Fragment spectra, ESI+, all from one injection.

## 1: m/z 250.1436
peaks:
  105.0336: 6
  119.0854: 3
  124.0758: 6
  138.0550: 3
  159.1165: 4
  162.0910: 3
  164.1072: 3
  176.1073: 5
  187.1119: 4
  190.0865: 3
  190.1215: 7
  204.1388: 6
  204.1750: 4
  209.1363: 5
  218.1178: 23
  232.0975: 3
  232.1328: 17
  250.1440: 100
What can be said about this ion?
Composition C14H20NO3+; not identified further. Confidence 0.98. Retention 277 s.
Assigned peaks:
250.1440: precursor
232.1328: C14H18NO2+ (H2O lost)
218.1178: C13H16NO2+ (CH4O lost)
204.1388: C13H18NO+ (CH2O2 lost)
190.0865: C11H12NO2+ (C3H8O lost)
187.1119: C13H15O+ (CH5NO2 lost)
176.1073: C11H14NO+ (C3H6O2 lost)
164.1072: C10H14NO+ (C4H6O2 lost)
162.0910: C10H12NO+ (C4H8O2 lost)
159.1165: C12H15+ (C2H5NO3 lost)
138.0550: C7H8NO2+
124.0758: C7H10NO+
119.0854: C9H11+
105.0336: C7H5O+

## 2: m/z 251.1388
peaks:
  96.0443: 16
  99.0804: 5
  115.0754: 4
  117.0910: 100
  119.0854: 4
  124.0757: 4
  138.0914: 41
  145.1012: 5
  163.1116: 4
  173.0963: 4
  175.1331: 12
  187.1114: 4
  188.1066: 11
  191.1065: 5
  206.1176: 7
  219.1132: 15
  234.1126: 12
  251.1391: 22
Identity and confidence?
C13H19N2O3+; most likely C13H18N2O3 as [M+H]+. No structure assigned. Confidence 0.77. Retention 277 s.
Assigned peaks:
251.1391: precursor
234.1126: C13H16NO3+ (NH3 lost)
219.1132: C12H15N2O2+ (CH4O lost)
206.1176: C12H16NO2+ (CH3NO lost)
191.1065: C12H15O2+ (CH4N2O lost)
188.1066: C12H14NO+ (CH5NO2 lost)
145.1012: C11H13+
138.0914: C8H12NO+
117.0910: C6H13O2+
99.0804: C6H11O+
96.0443: C5H6NO+
Chance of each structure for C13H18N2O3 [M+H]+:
Heptabarb, CCC1(C2=CCCCCC2)C(=O)NC(=O)NC1=O 0.24
none of these 0.76

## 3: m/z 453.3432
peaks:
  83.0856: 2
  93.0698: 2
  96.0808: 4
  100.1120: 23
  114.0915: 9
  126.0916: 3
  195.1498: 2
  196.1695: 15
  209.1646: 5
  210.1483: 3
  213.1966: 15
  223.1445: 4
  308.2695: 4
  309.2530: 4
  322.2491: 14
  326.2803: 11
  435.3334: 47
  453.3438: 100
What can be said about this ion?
C24H45N4O4+; most likely C24H44N4O4 as [M+H]+. No structure assigned. Confidence 0.99. Retention 279 s.
Assigned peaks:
453.3438: precursor
435.3334: C24H43N4O3+ (H2O lost)
326.2803: C18H36N3O2+
322.2491: C18H32N3O2+
309.2530: C18H33N2O2+
308.2695: C18H34N3O+
223.1445: C12H19N2O2+
213.1966: C12H25N2O+
210.1483: C12H20NO2+
209.1646: C12H21N2O+
196.1695: C12H22NO+
195.1498: C11H19N2O+
126.0916: C7H12NO+
114.0915: C6H12NO+
100.1120: C6H14N+
96.0808: C6H10N+
93.0698: C7H9+
83.0856: C6H11+
Chance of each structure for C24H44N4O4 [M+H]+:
O=C1CCCCCNC(=O)CCCCCNC(=O)CCCCC(=O)NCCCCCCN1 (in silico) 0.09
O=C1CCCCC(=O)NCCCCCCNC(=O)CCCCC(=O)NCCCCCCN1 0.08
O=C1CCCCCNC(=O)CCCCCNC(=O)CCCCCNC(=O)CCCCCN1 0.06
none of these 0.77

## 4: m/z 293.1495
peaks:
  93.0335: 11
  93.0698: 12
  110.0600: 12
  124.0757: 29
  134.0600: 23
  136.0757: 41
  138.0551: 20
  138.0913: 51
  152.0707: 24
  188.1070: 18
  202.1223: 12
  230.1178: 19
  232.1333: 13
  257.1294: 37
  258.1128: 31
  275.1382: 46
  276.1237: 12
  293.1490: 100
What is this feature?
Composition C15H21N2O4+; not identified further. Confidence 0.97. Retention 281 s.
Assigned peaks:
293.1490: precursor
276.1237: C15H18NO4+ (NH3 lost)
275.1382: C15H19N2O3+ (H2O lost)
258.1128: C15H16NO3+ (H2O + NH3 lost)
257.1294: C15H17N2O2+ (2 H2O lost)
232.1333: C14H18NO2+ (CH3NO2 lost)
230.1178: C14H16NO2+ (CH5NO2 lost)
202.1223: C13H16NO+ (C2H5NO3 lost)
188.1070: C12H14NO+
152.0707: C8H10NO2+
138.0913: C8H12NO+
138.0551: C7H8NO2+
136.0757: C8H10NO+
134.0600: C8H8NO+
124.0757: C7H10NO+
110.0600: C6H8NO+
93.0698: C7H9+
93.0335: C6H5O+

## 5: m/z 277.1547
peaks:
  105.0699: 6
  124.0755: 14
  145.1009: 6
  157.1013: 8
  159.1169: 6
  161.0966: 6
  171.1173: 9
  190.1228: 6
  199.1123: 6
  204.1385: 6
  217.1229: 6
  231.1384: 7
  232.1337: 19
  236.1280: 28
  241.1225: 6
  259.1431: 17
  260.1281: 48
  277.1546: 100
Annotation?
Best ion formula, uncertain: C15H21N2O3+. Confidence 0.59. Retention 281 s.
Assigned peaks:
277.1546: precursor
260.1281: C15H18NO3+ (NH3 lost)
236.1280: C13H18NO3+ (C2H3N lost)
232.1337: C14H18NO2+ (CH3NO lost)
217.1229: C14H17O2+ (CH4N2O lost)
204.1385: C13H18NO+ (C2H3NO2 lost)
199.1123: C14H15O+ (CH6N2O2 lost)
190.1228: C12H16NO+ (C3H5NO2 lost)
171.1173: C13H15+
161.0966: C11H13O+
159.1169: C12H15+
157.1013: C12H13+
145.1009: C11H13+
124.0755: C7H10NO+
105.0699: C8H9+

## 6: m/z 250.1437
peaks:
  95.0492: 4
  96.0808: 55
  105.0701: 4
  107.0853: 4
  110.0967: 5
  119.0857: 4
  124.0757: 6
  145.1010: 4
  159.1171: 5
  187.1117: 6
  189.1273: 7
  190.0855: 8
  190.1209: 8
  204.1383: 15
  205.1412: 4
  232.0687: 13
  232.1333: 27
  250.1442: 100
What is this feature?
Composition C14H20NO3+; not identified further. Confidence 1.00. Retention 286 s.
Assigned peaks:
250.1442: precursor
232.1333: C14H18NO2+ (H2O lost)
204.1383: C13H18NO+ (CH2O2 lost)
190.0855: C11H12NO2+ (C3H8O lost)
189.1273: C13H17O+ (CH3NO2 lost)
187.1117: C13H15O+ (CH5NO2 lost)
159.1171: C12H15+ (C2H5NO3 lost)
145.1010: C11H13+
124.0757: C7H10NO+
119.0857: C9H11+
110.0967: C7H12N+
107.0853: C8H11+
105.0701: C8H9+
96.0808: C6H10N+
95.0492: C6H7O+

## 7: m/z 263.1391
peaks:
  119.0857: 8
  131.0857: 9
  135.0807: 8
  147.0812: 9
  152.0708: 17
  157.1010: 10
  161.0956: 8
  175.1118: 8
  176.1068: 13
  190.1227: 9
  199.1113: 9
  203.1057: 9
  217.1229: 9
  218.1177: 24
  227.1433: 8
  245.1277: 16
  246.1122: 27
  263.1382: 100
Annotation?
Composition C14H19N2O3+; not identified further. Confidence 0.96. Retention 290 s.
Assigned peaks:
263.1382: precursor
246.1122: C14H16NO3+ (NH3 lost)
245.1277: C14H17N2O2+ (H2O lost)
218.1177: C13H16NO2+ (CH3NO lost)
190.1227: C12H16NO+ (C2H3NO2 lost)
176.1068: C11H14NO+ (C3H5NO2 lost)
175.1118: C12H15O+ (C2H4N2O2 lost)
161.0956: C11H13O+
157.1010: C12H13+
152.0708: C8H10NO2+
147.0812: C10H11O+
135.0807: C9H11O+
131.0857: C10H11+
119.0857: C9H11+

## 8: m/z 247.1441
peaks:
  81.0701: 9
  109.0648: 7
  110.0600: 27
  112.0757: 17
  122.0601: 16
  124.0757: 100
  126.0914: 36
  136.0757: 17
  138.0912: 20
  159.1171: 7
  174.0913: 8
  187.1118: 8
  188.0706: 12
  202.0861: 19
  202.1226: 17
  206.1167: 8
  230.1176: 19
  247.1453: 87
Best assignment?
Composition C14H19N2O2+; not identified further. Confidence 0.98. Retention 291 s.
Assigned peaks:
247.1453: precursor
230.1176: C14H16NO2+ (NH3 lost)
206.1167: C12H16NO2+ (C2H3N lost)
202.1226: C13H16NO+ (CH3NO lost)
202.0861: C12H12NO2+ (C2H7N lost)
188.0706: C11H10NO2+ (C3H9N lost)
187.1118: C13H15O+ (CH4N2O lost)
174.0913: C11H12NO+ (C3H7NO lost)
159.1171: C12H15+ (C2H4N2O2 lost)
138.0912: C8H12NO+
136.0757: C8H10NO+
126.0914: C7H12NO+
124.0757: C7H10NO+
122.0601: C7H8NO+
112.0757: C6H10NO+
110.0600: C6H8NO+
109.0648: C7H9O+
81.0701: C6H9+

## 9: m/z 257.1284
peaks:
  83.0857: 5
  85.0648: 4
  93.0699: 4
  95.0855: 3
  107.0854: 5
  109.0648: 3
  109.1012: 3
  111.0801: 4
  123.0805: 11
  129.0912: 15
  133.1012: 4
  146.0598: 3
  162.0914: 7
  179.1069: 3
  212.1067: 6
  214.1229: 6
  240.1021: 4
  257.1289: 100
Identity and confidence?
Composition C15H17N2O2+; not identified further. Confidence 0.97. Retention 301 s.
Assigned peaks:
257.1289: precursor
240.1021: C15H14NO2+ (NH3 lost)
214.1229: C14H16NO+ (HNCO lost)
212.1067: C14H14NO+ (CH3NO lost)
179.1069: C11H15O2+ (C4H2N2 lost)
162.0914: C10H12NO+ (C5H5NO lost)
146.0598: C9H8NO+
133.1012: C10H13+
129.0912: C7H13O2+
123.0805: C8H11O+
111.0801: C7H11O+
109.1012: C8H13+
109.0648: C7H9O+
107.0854: C8H11+
95.0855: C7H11+
93.0699: C7H9+
85.0648: C5H9O+
83.0857: C6H11+

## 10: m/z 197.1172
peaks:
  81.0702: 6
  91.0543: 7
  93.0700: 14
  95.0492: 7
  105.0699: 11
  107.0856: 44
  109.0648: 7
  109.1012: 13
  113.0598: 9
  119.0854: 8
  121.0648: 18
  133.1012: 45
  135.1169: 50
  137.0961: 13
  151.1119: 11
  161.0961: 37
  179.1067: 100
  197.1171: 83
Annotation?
C11H16O3, seen as [M+H]+. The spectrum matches Loliolide, CC1(C)CC(O)CC2(C)OC(=O)C=C12 (MSI level 2). Stereochemistry is not determined. Belongs to Organoheterocyclic compounds / Benzofurans. Retention 302 s.
Assigned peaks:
197.1171: precursor
179.1067: C11H15O2+ (H2O lost)
161.0961: C11H13O+ (2 H2O lost)
151.1119: C10H15O+ (CH2O2 lost)
137.0961: C9H13O+ (C2H4O2 lost)
135.1169: C10H15+ (CH2O3 lost)
133.1012: C10H13+ (CH2O2 + H2O lost)
121.0648: C8H9O+ (C3H8O2 lost)
119.0854: C9H11+ (C2H6O3 lost)
113.0598: C6H9O2+ (C5H8O lost)
109.1012: C8H13+ (C3H4O3 lost)
109.0648: C7H9O+ (C4H8O2 lost)
107.0856: C8H11+ (C3H6O3 lost)
105.0699: C8H9+ (C3H8O3 lost)
95.0492: C6H7O+
93.0700: C7H9+
91.0543: C7H7+
81.0702: C6H9+

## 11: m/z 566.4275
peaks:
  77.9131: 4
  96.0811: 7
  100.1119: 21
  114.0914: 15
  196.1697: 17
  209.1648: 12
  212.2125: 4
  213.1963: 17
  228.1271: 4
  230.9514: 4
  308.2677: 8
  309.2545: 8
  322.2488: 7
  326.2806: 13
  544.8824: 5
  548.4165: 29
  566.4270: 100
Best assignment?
C30H56N5O5+; most likely C30H55N5O5 as [M+H]+. No structure assigned. Likely class: Lactams. Confidence 0.91. Retention 303 s.
Assigned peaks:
566.4270: precursor
548.4165: C30H54N5O4+ (H2O lost)
326.2806: C18H36N3O2+
322.2488: C18H32N3O2+
309.2545: C18H33N2O2+
213.1963: C12H25N2O+
212.2125: C12H26N3+
209.1648: C12H21N2O+
196.1697: C12H22NO+
114.0914: C6H12NO+
100.1119: C6H14N+
96.0811: C6H10N+

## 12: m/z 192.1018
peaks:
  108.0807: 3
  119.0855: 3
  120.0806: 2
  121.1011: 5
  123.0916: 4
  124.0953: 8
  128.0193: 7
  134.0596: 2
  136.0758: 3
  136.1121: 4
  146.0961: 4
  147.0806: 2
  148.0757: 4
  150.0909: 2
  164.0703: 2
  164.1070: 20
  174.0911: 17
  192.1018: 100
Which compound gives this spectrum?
Composition C11H14NO2+; not identified further. Confidence 0.99. Retention 306 s.
Assigned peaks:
192.1018: precursor
174.0911: C11H12NO+ (H2O lost)
164.1070: C10H14NO+ (CO lost)
164.0703: C9H10NO2+ (C2H4 lost)
150.0909: C9H12NO+ (C2H2O lost)
148.0757: C9H10NO+ (C2H4O lost)
147.0806: C10H11O+ (CH3NO lost)
146.0961: C10H12N+ (CH2O2 lost)
136.1121: C9H14N+ (C2O2 lost)
136.0758: C8H10NO+ (C3H4O lost)
134.0596: C8H8NO+ (C3H6O lost)
121.1011: C9H13+ (C2HNO2 lost)
120.0806: C8H10N+ (C3H4O2 lost)
119.0855: C9H11+ (C2H3NO2 lost)
108.0807: C7H10N+ (C4H4O2 lost)

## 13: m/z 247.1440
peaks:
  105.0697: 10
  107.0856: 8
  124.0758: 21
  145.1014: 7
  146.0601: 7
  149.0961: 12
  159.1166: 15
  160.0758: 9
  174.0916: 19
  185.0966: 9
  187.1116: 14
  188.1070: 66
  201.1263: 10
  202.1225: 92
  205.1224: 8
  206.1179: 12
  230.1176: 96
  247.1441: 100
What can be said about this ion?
Composition C14H19N2O2+; not identified further. Confidence 0.97. Retention 307 s.
Assigned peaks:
247.1441: precursor
230.1176: C14H16NO2+ (NH3 lost)
206.1179: C12H16NO2+ (C2H3N lost)
205.1224: C13H17O2+ (CH2N2 lost)
202.1225: C13H16NO+ (CH3NO lost)
188.1070: C12H14NO+ (C2H5NO lost)
187.1116: C13H15O+ (CH4N2O lost)
185.0966: C13H13O+ (CH6N2O lost)
174.0916: C11H12NO+ (C3H7NO lost)
160.0758: C10H10NO+ (C4H9NO lost)
159.1166: C12H15+ (C2H4N2O2 lost)
149.0961: C10H13O+ (C4H6N2O lost)
146.0601: C9H8NO+
145.1014: C11H13+
124.0758: C7H10NO+
107.0856: C8H11+
105.0697: C8H9+

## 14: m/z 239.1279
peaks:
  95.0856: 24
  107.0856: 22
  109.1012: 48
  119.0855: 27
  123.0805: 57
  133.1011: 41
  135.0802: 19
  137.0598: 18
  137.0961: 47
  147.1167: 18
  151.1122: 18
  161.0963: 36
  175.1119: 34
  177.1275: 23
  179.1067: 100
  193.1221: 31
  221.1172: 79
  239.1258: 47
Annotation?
Composition C13H19O4+; not identified further. Confidence 0.99. Retention 312 s.
Assigned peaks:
239.1258: precursor
221.1172: C13H17O3+ (H2O lost)
193.1221: C12H17O2+ (CH2O2 lost)
179.1067: C11H15O2+ (C2H4O2 lost)
177.1275: C12H17O+ (CH2O3 lost)
175.1119: C12H15O+ (CH2O2 + H2O lost)
161.0963: C11H13O+ (C2H6O3 lost)
151.1122: C10H15O+ (C3H4O3 lost)
147.1167: C11H15+ (C2H4O4 lost)
137.0961: C9H13O+
137.0598: C8H9O2+
135.0802: C9H11O+
133.1011: C10H13+
123.0805: C8H11O+
119.0855: C9H11+
109.1012: C8H13+
107.0856: C8H11+
95.0856: C7H11+

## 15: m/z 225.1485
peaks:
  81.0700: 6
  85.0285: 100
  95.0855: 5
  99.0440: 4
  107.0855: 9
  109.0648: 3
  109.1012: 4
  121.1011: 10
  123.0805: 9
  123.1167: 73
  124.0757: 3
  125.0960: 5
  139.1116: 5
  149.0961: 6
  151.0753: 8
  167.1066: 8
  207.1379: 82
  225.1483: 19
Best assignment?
C13H21O3+; most likely C13H20O3 as [M+H]+. No structure assigned. Confidence 0.96. Retention 313 s.
Assigned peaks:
225.1483: precursor
207.1379: C13H19O2+ (H2O lost)
167.1066: C10H15O2+ (C3H6O lost)
151.0753: C9H11O2+ (C4H10O lost)
149.0961: C10H13O+ (C3H8O2 lost)
139.1116: C9H15O+ (C4H6O2 lost)
125.0960: C8H13O+
123.1167: C9H15+
123.0805: C8H11O+
121.1011: C9H13+
107.0855: C8H11+
95.0855: C7H11+
85.0285: C4H5O2+
81.0700: C6H9+

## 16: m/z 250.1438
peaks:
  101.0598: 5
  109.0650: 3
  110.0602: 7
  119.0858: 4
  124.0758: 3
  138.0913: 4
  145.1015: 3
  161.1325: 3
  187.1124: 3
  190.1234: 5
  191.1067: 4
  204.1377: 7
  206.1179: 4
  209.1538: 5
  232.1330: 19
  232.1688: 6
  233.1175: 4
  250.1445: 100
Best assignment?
Composition C14H20NO3+; not identified further. Confidence 0.98. Retention 315 s.
Assigned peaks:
250.1445: precursor
233.1175: C14H17O3+ (NH3 lost)
232.1330: C14H18NO2+ (H2O lost)
206.1179: C12H16NO2+ (C2H4O lost)
204.1377: C13H18NO+ (CH2O2 lost)
191.1067: C12H15O2+ (C2H5NO lost)
190.1234: C12H16NO+ (C2H4O2 lost)
187.1124: C13H15O+ (CH5NO2 lost)
161.1325: C12H17+ (C2H3NO3 lost)
145.1015: C11H13+
138.0913: C8H12NO+
124.0758: C7H10NO+
119.0858: C9H11+
110.0602: C6H8NO+
109.0650: C7H9O+
101.0598: C5H9O2+

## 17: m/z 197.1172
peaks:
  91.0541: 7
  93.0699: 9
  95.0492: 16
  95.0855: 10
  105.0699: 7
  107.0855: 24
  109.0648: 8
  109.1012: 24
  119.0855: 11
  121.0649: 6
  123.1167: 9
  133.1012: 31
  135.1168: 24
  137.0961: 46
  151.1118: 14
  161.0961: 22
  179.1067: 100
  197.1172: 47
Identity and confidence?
C11H16O3, seen as [M+H]+. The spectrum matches Loliolide, CC1(C)CC(O)CC2(C)OC(=O)C=C12 (MSI level 2). Retention 316 s.
Assigned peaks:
197.1172: precursor
179.1067: C11H15O2+ (H2O lost)
161.0961: C11H13O+ (2 H2O lost)
151.1118: C10H15O+ (CH2O2 lost)
137.0961: C9H13O+ (C2H4O2 lost)
135.1168: C10H15+ (CH2O3 lost)
133.1012: C10H13+ (CH2O2 + H2O lost)
123.1167: C9H15+ (C2H2O3 lost)
121.0649: C8H9O+ (C3H8O2 lost)
119.0855: C9H11+ (C2H6O3 lost)
109.1012: C8H13+ (C3H4O3 lost)
109.0648: C7H9O+ (C4H8O2 lost)
107.0855: C8H11+ (C3H6O3 lost)
105.0699: C8H9+ (C3H8O3 lost)
95.0855: C7H11+
95.0492: C6H7O+
93.0699: C7H9+
91.0541: C7H7+

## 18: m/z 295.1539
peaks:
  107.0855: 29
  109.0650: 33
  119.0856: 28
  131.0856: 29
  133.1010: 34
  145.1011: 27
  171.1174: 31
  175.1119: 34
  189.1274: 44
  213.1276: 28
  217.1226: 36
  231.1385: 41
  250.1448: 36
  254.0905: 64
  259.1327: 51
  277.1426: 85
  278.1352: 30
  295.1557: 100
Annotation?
C16H23O5+; most likely C16H22O5 as [M+H]+. No structure assigned. Confidence 0.93. Retention 318 s.
Assigned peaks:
295.1557: precursor
277.1426: C16H21O4+ (H2O lost)
259.1327: C16H19O3+ (2 H2O lost)
231.1385: C15H19O2+ (CH2O2 + H2O lost)
217.1226: C14H17O2+ (C2H6O3 lost)
213.1276: C15H17O+ (CH6O4 lost)
189.1274: C13H17O+
175.1119: C12H15O+
171.1174: C13H15+
145.1011: C11H13+
133.1010: C10H13+
131.0856: C10H11+
119.0856: C9H11+
109.0650: C7H9O+
107.0855: C8H11+

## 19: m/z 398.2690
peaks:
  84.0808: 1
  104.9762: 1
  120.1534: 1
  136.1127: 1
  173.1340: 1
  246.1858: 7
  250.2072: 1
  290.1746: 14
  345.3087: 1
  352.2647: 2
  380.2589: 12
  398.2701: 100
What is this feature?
Composition C25H36NO3+; not identified further. Confidence 1.00. Retention 351 s.
Assigned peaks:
398.2701: precursor
380.2589: C25H34NO2+ (H2O lost)
352.2647: C24H34NO+ (CH2O2 lost)
290.1746: C17H24NO3+
246.1858: C16H24NO+
136.1127: C9H14N+
84.0808: C5H10N+

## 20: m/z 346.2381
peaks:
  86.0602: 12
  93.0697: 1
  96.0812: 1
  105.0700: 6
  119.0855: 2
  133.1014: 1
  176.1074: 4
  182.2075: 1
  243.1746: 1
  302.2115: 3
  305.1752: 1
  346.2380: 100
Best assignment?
Best ion formula, uncertain: C21H32NO3+. Another ion of the same compound would help confirm this. Confidence 0.80. Retention 369 s.
Assigned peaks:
346.2380: precursor
302.2115: C19H28NO2+ (C2H4O lost)
243.1746: C17H23O+
176.1074: C11H14NO+
133.1014: C10H13+
119.0855: C9H11+
105.0700: C8H9+
96.0812: C6H10N+
93.0697: C7H9+
86.0602: C4H8NO+

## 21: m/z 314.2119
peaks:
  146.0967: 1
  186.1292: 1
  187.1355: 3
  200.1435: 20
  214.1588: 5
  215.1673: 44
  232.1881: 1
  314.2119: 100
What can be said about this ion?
Formula only (level 4): C20H27NO2, [M+H]+. Retention 391 s.
Assigned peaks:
314.2119: precursor
215.1673: C15H21N+•
214.1588: C15H20N+
200.1435: C14H18N+

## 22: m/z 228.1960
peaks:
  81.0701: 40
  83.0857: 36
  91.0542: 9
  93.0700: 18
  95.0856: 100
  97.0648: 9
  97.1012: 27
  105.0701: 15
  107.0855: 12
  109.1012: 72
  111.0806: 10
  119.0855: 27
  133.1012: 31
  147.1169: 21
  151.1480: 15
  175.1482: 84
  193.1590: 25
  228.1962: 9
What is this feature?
Composition C13H26NO2+; not identified further. Likely class: Fatty Acyls. Confidence 1.00. Retention 487 s.
Assigned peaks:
228.1962: precursor
193.1590: C13H21O+ (H2O + NH3 lost)
175.1482: C13H19+ (2 H2O + NH3 lost)
151.1480: C11H19+ (C2H7NO2 lost)
147.1169: C11H15+ (C2H11NO2 lost)
133.1012: C10H13+ (C3H13NO2 lost)
119.0855: C9H11+
111.0806: C7H11O+
109.1012: C8H13+
107.0855: C8H11+
105.0701: C8H9+
97.1012: C7H13+
97.0648: C6H9O+
95.0856: C7H11+
93.0700: C7H9+
91.0542: C7H7+
83.0857: C6H11+
81.0701: C6H9+

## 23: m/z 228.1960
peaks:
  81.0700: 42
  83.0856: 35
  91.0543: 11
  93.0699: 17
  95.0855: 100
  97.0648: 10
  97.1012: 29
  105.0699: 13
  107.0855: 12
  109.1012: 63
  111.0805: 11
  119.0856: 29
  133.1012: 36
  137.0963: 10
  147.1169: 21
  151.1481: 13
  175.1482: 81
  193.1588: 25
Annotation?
Composition C13H26NO2+; not identified further. Likely class: Fatty Acyls. Confidence 1.00. Retention 491 s.
Assigned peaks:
193.1588: C13H21O+ (H2O + NH3 lost)
175.1482: C13H19+ (2 H2O + NH3 lost)
151.1481: C11H19+ (C2H7NO2 lost)
147.1169: C11H15+ (C2H11NO2 lost)
133.1012: C10H13+ (C3H13NO2 lost)
119.0856: C9H11+
111.0805: C7H11O+
109.1012: C8H13+
107.0855: C8H11+
105.0699: C8H9+
97.1012: C7H13+
97.0648: C6H9O+
95.0855: C7H11+
93.0699: C7H9+
91.0543: C7H7+
83.0856: C6H11+
81.0700: C6H9+

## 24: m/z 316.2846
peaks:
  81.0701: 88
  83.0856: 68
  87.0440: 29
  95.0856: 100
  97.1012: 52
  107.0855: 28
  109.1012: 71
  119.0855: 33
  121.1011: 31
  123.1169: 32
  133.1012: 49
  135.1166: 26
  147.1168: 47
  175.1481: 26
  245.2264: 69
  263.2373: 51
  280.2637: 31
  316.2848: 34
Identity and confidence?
Composition C18H38NO3+; not identified further. Confidence 1.00. Retention 563 s.
Assigned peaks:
316.2848: precursor
280.2637: C18H34NO+ (2 H2O lost)
263.2373: C18H31O+ (2 H2O + NH3 lost)
245.2264: C18H29+ (H9NO3 lost)
147.1168: C11H15+
135.1166: C10H15+
133.1012: C10H13+
123.1169: C9H15+
121.1011: C9H13+
119.0855: C9H11+
109.1012: C8H13+
107.0855: C8H11+
97.1012: C7H13+
95.0856: C7H11+
87.0440: C4H7O2+
83.0856: C6H11+
81.0701: C6H9+

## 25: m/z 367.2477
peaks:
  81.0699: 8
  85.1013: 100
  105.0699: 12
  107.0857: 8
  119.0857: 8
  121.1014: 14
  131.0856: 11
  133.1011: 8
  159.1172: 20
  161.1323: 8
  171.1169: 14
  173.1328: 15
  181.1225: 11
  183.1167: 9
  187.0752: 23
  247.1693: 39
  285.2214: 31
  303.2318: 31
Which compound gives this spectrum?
Composition C21H35O5+; not identified further. Confidence 1.00. Retention 579 s.
Assigned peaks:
303.2318: C20H31O2+ (CH2O2 + H2O lost)
285.2214: C20H29O+ (CH6O4 lost)
247.1693: C16H23O2+
187.0752: C12H11O2+
183.1167: C14H15+
181.1225: C11H17O2+
173.1328: C13H17+
171.1169: C13H15+
161.1323: C12H17+
159.1172: C12H15+
133.1011: C10H13+
131.0856: C10H11+
121.1014: C9H13+
119.0857: C9H11+
107.0857: C8H11+
105.0699: C8H9+
85.1013: C6H13+
81.0699: C6H9+

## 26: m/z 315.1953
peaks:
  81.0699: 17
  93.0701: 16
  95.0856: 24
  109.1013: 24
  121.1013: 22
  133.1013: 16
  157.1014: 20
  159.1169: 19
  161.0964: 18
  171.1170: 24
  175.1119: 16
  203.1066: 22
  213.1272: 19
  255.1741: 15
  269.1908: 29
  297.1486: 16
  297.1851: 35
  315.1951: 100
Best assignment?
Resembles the [M+H-H2O]+ spectrum of 7-hydroxy-10-(hydroxymethyl)-4,8,11,15-tetramethylbicyclo[11.2.0]pentadeca-4,8,14-trien-6-one (CC1=CC(=O)C(O)C(C)=CC(CO)C(C)CC2C=C(C)C2CC1, m/z 301.2162); the precursor differs by +O -H2. Ion formula C20H27O3+. The formula is firmer than the structure. Retention 583 s.
Assigned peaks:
315.1951: precursor
297.1851: C20H25O2+ (H2O lost)
269.1908: C19H25O+ (CH2O2 lost)
213.1272: C15H17O+
203.1066: C13H15O2+
175.1119: C12H15O+
171.1170: C13H15+
161.0964: C11H13O+
159.1169: C12H15+
157.1014: C12H13+
133.1013: C10H13+
121.1013: C9H13+
109.1013: C8H13+
95.0856: C7H11+
93.0701: C7H9+
81.0699: C6H9+

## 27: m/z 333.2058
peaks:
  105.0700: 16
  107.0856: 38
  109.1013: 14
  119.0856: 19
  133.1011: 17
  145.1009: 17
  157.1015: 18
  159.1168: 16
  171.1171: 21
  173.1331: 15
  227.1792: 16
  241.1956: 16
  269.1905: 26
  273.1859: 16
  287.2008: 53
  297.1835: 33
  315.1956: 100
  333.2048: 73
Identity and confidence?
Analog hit: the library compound | CC1CCC2(C)C(CO)=CCCC2C1(C)CCC(=CC(=O)O)CO | [M+H-H2O]+ | delta +13.9793 | +O -H2. Ion formula C20H29O4+. The link is tentative. Retention 588 s.
Assigned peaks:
333.2048: precursor
315.1956: C20H27O3+ (H2O lost)
287.2008: C19H27O2+ (CH2O2 lost)
269.1905: C19H25O+ (CH2O2 + H2O lost)
173.1331: C13H17+
171.1171: C13H15+
159.1168: C12H15+
157.1015: C12H13+
145.1009: C11H13+
133.1011: C10H13+
119.0856: C9H11+
109.1013: C8H13+
107.0856: C8H11+
105.0700: C8H9+

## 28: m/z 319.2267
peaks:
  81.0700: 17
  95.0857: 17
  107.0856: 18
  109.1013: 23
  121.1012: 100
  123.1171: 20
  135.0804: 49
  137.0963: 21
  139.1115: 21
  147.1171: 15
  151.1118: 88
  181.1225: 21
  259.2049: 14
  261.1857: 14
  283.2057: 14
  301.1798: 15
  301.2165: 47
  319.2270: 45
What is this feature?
Composition C20H31O3+; not identified further. Confidence 1.00. Retention 593 s.
Assigned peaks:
319.2270: precursor
301.2165: C20H29O2+ (H2O lost)
283.2057: C20H27O+ (2 H2O lost)
261.1857: C17H25O2+ (C3H6O lost)
259.2049: C18H27O+ (C2H4O2 lost)
181.1225: C11H17O2+
151.1118: C10H15O+
147.1171: C11H15+
139.1115: C9H15O+
137.0963: C9H13O+
135.0804: C9H11O+
123.1171: C9H15+
121.1012: C9H13+
109.1013: C8H13+
107.0856: C8H11+
95.0857: C7H11+
81.0700: C6H9+

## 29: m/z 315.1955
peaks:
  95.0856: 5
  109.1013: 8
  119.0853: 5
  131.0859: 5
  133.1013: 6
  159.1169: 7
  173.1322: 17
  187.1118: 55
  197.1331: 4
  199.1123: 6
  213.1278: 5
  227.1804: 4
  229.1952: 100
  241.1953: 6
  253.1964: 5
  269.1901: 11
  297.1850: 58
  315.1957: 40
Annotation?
Composition C20H27O3+; not identified further. Confidence 1.00. Retention 610 s.
Assigned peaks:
315.1957: precursor
297.1850: C20H25O2+ (H2O lost)
269.1901: C19H25O+ (CH2O2 lost)
241.1953: C18H25+ (C2H2O3 lost)
229.1952: C17H25+ (C3H2O3 lost)
227.1804: C17H23+ (C3H4O3 lost)
213.1278: C15H17O+
199.1123: C14H15O+
197.1331: C15H17+
187.1118: C13H15O+
173.1322: C13H17+
159.1169: C12H15+
133.1013: C10H13+
131.0859: C10H11+
119.0853: C9H11+
109.1013: C8H13+
95.0856: C7H11+

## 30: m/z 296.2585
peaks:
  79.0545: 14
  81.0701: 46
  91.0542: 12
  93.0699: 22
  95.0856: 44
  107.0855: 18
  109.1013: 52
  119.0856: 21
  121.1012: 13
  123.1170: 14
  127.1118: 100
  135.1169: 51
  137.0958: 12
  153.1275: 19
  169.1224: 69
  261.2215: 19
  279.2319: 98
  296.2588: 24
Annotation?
Composition C18H34NO2+; not identified further. Confidence 0.98. Retention 614 s.
Assigned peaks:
296.2588: precursor
279.2319: C18H31O2+ (NH3 lost)
261.2215: C18H29O+ (H2O + NH3 lost)
169.1224: C10H17O2+
153.1275: C10H17O+
137.0958: C9H13O+
135.1169: C10H15+
127.1118: C8H15O+
123.1170: C9H15+
121.1012: C9H13+
119.0856: C9H11+
109.1013: C8H13+
107.0855: C8H11+
95.0856: C7H11+
93.0699: C7H9+
91.0542: C7H7+
81.0701: C6H9+
79.0545: C6H7+

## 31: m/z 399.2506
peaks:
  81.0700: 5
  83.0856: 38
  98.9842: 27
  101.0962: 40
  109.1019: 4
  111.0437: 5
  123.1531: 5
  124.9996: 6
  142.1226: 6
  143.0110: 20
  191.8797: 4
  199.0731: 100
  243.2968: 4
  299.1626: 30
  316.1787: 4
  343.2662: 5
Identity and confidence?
Level 3: C18H39O7P | [M+H]+ | Tri(butoxyethyl)phosphate or isomer | CCCCOCCOP(=O)(OCCOCCCC)OCCOCCCC. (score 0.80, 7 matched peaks). Retention 631 s.
Assigned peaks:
299.1626: C12H28O6P+
199.0731: C6H16O5P+
143.0110: C2H8O5P+
124.9996: C2H6O4P+
101.0962: C6H13O+
98.9842: H4O4P+
83.0856: C6H11+

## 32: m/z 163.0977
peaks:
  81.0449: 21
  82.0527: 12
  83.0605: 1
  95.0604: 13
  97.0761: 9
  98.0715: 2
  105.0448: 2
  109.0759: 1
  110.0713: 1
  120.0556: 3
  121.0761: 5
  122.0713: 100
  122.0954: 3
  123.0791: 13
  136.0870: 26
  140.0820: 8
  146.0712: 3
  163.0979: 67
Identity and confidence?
Composition C8H11N4+; not identified further. Confidence 1.00. Retention 714 s.
Assigned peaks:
163.0979: precursor
136.0870: C7H10N3+ (HCN lost)
123.0791: C6H9N3+•
122.0713: C6H8N3+ (C2H3N lost)
121.0761: C7H9N2+ (CH2N2 lost)
97.0761: C5H9N2+ (C3H2N2 lost)
95.0604: C5H7N2+ (C3H4N2 lost)
81.0449: C4H5N2+ (C4H6N2 lost)

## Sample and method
Source given for the study: environmental samples
Acquired on: Q Exactive
Preparation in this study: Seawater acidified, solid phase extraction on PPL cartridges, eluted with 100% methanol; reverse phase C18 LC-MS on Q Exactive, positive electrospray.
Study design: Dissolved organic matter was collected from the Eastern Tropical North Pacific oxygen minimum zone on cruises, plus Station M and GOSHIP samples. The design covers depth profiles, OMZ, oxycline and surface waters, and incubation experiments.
Sample: method: C18 reverse phase, Q Exactive, positive ESI; extract: solid phase extraction (PPL), methanol; material: dissolved organic matter from seawater (PPL extract); setting: oxycline
Project: Lab ETNP 2017 and 2018
Keywords: DOM, marine metabolomes
